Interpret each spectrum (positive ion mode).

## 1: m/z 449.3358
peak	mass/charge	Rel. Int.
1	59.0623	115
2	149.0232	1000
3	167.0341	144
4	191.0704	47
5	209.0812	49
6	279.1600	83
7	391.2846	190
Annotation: Unassigned. Eluted at 467 s.

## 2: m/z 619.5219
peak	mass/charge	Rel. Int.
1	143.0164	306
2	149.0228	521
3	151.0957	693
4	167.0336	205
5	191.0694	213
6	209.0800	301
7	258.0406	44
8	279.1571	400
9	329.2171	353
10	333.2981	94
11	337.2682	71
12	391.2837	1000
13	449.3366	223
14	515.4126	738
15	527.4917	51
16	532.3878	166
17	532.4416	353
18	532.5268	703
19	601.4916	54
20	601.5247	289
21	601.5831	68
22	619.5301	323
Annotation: No confident match or formula. Eluted at 468 s.

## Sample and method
Source: Homo sapiens
Material: plasma
Title: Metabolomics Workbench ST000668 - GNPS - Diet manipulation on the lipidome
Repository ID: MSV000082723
